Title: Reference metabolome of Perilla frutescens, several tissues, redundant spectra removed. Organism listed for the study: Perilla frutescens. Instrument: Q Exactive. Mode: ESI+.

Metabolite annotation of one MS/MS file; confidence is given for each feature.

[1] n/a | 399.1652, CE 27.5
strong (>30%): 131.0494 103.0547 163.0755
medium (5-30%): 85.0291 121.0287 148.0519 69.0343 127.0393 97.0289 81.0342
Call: Ion formula C19H27O9+; adduct and structure open. Estimated probability 1.00.
Peak formulas, by exact mass: 163.0755 C10H11O2+; 148.0519 C9H8O2+•; 131.0494 C9H7O+; 127.0393 C6H7O3+; 121.0287 C7H5O2+; 103.0547 C8H7+; 97.0289 C5H5O2+; 85.0291 C4H5O2+; 81.0342 C5H5O+; 69.0343 C4H5O+

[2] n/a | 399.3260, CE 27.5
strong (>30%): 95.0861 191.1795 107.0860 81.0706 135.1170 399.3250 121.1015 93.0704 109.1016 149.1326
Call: Ion formula C27H43O2+; adduct and structure open. Class: Steroids and steroid derivatives. Estimated probability 0.99.
Peak formulas, by exact mass: 399.3250 C27H43O2+ precursor; 191.1795 C14H23+; 149.1326 C11H17+; 135.1170 C10H15+; 121.1015 C9H13+; 109.1016 C8H13+; 107.0860 C8H11+; 95.0861 C7H11+; 93.0704 C7H9+; 81.0706 C6H9+
Structure candidates for C27H44O3 [M+H-H2O]+, most likely first: 19% 3-Epicabraleahydroxylactone, CC1(C2CCC3(C)C2CCC2C4(C)CCC(O)C(C)(C)C4CCC23C)CCC(=O)O1; 81% other

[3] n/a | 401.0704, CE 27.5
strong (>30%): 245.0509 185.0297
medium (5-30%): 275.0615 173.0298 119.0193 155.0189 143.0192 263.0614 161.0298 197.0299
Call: Not annotated.

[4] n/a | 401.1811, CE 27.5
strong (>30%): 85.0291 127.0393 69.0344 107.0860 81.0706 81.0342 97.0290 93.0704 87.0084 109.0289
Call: Ion C19H29O9+, likely [M+H]+ of C19H28O9; structure open. Estimated probability 0.91.
Peak formulas, by exact mass: 127.0393 C6H7O3+; 109.0289 C6H5O2+; 107.0860 C8H11+; 97.0290 C5H5O2+; 93.0704 C7H9+; 87.0084 C3H3O3+; 85.0291 C4H5O2+; 81.0706 C6H9+; 81.0342 C5H5O+; 69.0344 C4H5O+

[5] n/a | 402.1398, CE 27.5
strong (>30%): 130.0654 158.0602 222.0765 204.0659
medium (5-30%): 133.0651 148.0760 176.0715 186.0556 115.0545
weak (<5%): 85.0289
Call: Ion formula C17H24NO10+; adduct and structure open. Estimated probability 0.97.
Peak formulas, by exact mass: 222.0765 C11H12NO4+; 204.0659 C11H10NO3+; 186.0556 C11H8NO2+; 176.0715 C10H10NO2+; 158.0602 C10H8NO+; 148.0760 C9H10NO+; 133.0651 C9H9O+; 130.0654 C9H8N+; 115.0545 C9H7+

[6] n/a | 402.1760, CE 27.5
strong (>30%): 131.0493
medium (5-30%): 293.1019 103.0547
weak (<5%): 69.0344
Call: Ion C18H28NO9+, likely [M+NH4]+ of C18H24O9; structure open. Estimated probability 0.99.
Peak formulas, by exact mass: 293.1019 C15H17O6+; 131.0493 C9H7O+; 103.0547 C8H7+; 69.0344 C4H5O+

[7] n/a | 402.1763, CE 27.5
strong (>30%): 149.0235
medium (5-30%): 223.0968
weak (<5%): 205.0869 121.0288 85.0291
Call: Ion C18H28NO9+, likely [M+NH4]+ of C18H24O9; structure open. Estimated probability 1.00.
Peak formulas, by exact mass: 223.0968 C12H15O4+; 149.0235 C8H5O3+
Structure candidates for C18H24O9 [M+NH4]+, most likely first: 20% CCCCOC(=O)c1ccccc1C(=O)OC1OC(CO)C(O)C(O)C1O (in silico); 5% CCCCC1(O)OC(=O)c2cccc(OC3OC(CO)C(O)C(O)C3O)c21; 75% other

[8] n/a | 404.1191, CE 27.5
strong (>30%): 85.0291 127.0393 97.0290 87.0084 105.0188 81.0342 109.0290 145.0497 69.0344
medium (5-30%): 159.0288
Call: Ion formula C16H22NO11+; adduct and structure open. Estimated probability 1.00.
Peak formulas, by exact mass: 159.0288 C6H7O5+; 145.0497 C6H9O4+; 127.0393 C6H7O3+; 109.0290 C6H5O2+; 105.0188 C3H5O4+; 97.0290 C5H5O2+; 87.0084 C3H3O3+; 85.0291 C4H5O2+; 81.0342 C5H5O+; 69.0344 C4H5O+

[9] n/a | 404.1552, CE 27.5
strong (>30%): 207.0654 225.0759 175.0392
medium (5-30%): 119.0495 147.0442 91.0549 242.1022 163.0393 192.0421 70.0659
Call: Ion formula C17H26NO10+; adduct and structure open. Estimated probability 1.00.
Peak formulas, by exact mass: 242.1022 C11H16NO5+; 225.0759 C11H13O5+; 207.0654 C11H11O4+; 192.0421 C10H8O4+•; 175.0392 C10H7O3+; 163.0393 C9H7O3+; 147.0442 C9H7O2+; 119.0495 C8H7O+; 91.0549 C7H7+

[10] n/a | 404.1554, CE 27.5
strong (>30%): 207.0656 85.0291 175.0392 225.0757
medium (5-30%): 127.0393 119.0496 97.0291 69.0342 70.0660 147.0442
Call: Ion formula C17H26NO10+; adduct and structure open. Estimated probability 1.00.
Peak formulas, by exact mass: 225.0757 C11H13O5+; 207.0656 C11H11O4+; 175.0392 C10H7O3+; 147.0442 C9H7O2+; 127.0393 C6H7O3+; 119.0496 C8H7O+; 97.0291 C5H5O2+; 85.0291 C4H5O2+; 69.0342 C4H5O+

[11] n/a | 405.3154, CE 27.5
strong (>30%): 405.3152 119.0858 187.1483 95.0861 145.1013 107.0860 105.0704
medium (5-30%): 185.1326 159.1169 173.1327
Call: Ion formula C29H41O+; adduct and structure open. Estimated probability 0.93.
Peak formulas, by exact mass: 405.3152 C29H41O+ precursor; 187.1483 C14H19+; 185.1326 C14H17+; 173.1327 C13H17+; 159.1169 C12H15+; 145.1013 C11H13+; 119.0858 C9H11+; 107.0860 C8H11+; 105.0704 C8H9+; 95.0861 C7H11+

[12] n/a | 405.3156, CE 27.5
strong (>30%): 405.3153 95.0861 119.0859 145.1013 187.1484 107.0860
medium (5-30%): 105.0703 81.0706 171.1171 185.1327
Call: Ion formula C29H41O+; adduct and structure open. Estimated probability 0.93.
Peak formulas, by exact mass: 405.3153 C29H41O+ precursor; 187.1484 C14H19+; 185.1327 C14H17+; 171.1171 C13H15+; 145.1013 C11H13+; 119.0859 C9H11+; 107.0860 C8H11+; 105.0703 C8H9+; 95.0861 C7H11+; 81.0706 C6H9+

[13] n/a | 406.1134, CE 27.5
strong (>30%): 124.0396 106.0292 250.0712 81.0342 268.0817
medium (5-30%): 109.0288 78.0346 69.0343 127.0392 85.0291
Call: Ion C19H20NO9+, likely [M+H]+ of C19H19NO9; structure open. Estimated probability 0.97.
Peak formulas, by exact mass: 268.0817 C12H14NO6+; 250.0712 C12H12NO5+; 127.0392 C6H7O3+; 124.0396 C6H6NO2+; 109.0288 C6H5O2+; 106.0292 C6H4NO+; 85.0291 C4H5O2+; 81.0342 C5H5O+; 78.0346 C5H4N+; 69.0343 C4H5O+
Structure candidates for C19H19NO9 [M+H]+, most likely first: 12% O=C(OCC1OC(Oc2ccccc2C(=O)O)C(O)C(O)C1O)c1cccnc1 (in silico); 3% O=C(OCC1OC(OC(=O)c2ccc(O)cc2)C(O)C(O)C1O)c1cccnc1 (in silico); 85% other

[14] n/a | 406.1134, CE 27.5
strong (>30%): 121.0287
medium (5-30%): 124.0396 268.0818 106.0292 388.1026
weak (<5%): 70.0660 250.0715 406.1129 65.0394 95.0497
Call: Ion C19H20NO9+, likely [M+H]+ of C19H19NO9; structure open. Estimated probability 0.97.
Peak formulas, by exact mass: 406.1129 C19H20NO9+ precursor; 388.1026 C19H18NO8+ loss of H2O; 268.0818 C12H14NO6+; 124.0396 C6H6NO2+; 121.0287 C7H5O2+; 106.0292 C6H4NO+; 70.0660 C4H8N+
Structure candidates for C19H19NO9 [M+H]+, most likely first: 16% O=C(OCC1OC(OC(=O)c2ccc(O)cc2)C(O)C(O)C1O)c1cccnc1 (in silico); 3% O=C(OCC1OC(OC(=O)c2cccnc2)C(O)C(O)C1O)c1ccc(O)cc1 (in silico); 81% other

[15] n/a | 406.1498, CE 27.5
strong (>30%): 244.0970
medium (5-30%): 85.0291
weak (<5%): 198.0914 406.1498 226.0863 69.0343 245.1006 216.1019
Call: Ion formula C20H24NO8+; adduct and structure open. Estimated probability 0.93.
Peak formulas, by exact mass: 406.1498 C20H24NO8+ precursor; 244.0970 C14H14NO3+; 198.0914 C13H12NO+; 85.0291 C4H5O2+

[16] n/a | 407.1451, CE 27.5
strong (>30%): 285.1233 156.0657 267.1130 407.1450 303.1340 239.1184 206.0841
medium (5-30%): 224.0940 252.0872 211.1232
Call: Best ion formula, uncertain: C19H23N2O8+. Estimated probability 0.63.
Peak formulas, by exact mass: 407.1450 C19H23N2O8+ precursor; 303.1340 C16H19N2O4+; 285.1233 C16H17N2O3+; 267.1130 C16H15N2O2+; 252.0872 C12H14NO5+; 239.1184 C15H15N2O+; 211.1232 C14H15N2+; 206.0841 C14H10N2+•; 156.0657 C7H10NO3+

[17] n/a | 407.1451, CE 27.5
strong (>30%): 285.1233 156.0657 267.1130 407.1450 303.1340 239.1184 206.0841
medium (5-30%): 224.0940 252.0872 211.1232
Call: Best ion formula, uncertain: C19H23N2O8+. Estimated probability 0.63.
Peak formulas, by exact mass: 407.1450 C19H23N2O8+ precursor; 303.1340 C16H19N2O4+; 285.1233 C16H17N2O3+; 267.1130 C16H15N2O2+; 252.0872 C12H14NO5+; 239.1184 C15H15N2O+; 211.1232 C14H15N2+; 206.0841 C14H10N2+•; 156.0657 C7H10NO3+

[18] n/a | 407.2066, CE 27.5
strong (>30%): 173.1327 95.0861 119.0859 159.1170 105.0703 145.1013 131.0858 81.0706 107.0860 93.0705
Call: Ion C22H31O7+, likely [M+H]+ of C22H30O7; structure open. Estimated probability 0.75.
Peak formulas, by exact mass: 173.1327 C13H17+; 159.1170 C12H15+; 145.1013 C11H13+; 131.0858 C10H11+; 119.0859 C9H11+; 107.0860 C8H11+; 105.0703 C8H9+; 95.0861 C7H11+; 93.0705 C7H9+; 81.0706 C6H9+

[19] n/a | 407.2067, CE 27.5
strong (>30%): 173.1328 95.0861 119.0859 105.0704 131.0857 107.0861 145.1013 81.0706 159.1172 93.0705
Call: Ion C22H31O7+, likely [M+H]+ of C22H30O7; structure open. Estimated probability 0.75.
Peak formulas, by exact mass: 173.1328 C13H17+; 159.1172 C12H15+; 145.1013 C11H13+; 131.0857 C10H11+; 119.0859 C9H11+; 107.0861 C8H11+; 105.0704 C8H9+; 95.0861 C7H11+; 93.0705 C7H9+; 81.0706 C6H9+

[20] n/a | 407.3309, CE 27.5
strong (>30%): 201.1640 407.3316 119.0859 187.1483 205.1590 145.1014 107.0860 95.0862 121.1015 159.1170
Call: Ion formula C29H43O+; adduct and structure open. Estimated probability 0.97.
Peak formulas, by exact mass: 407.3316 C29H43O+ precursor; 205.1590 C14H21O+; 201.1640 C15H21+; 187.1483 C14H19+; 159.1170 C12H15+; 145.1014 C11H13+; 121.1015 C9H13+; 119.0859 C9H11+; 107.0860 C8H11+; 95.0862 C7H11+
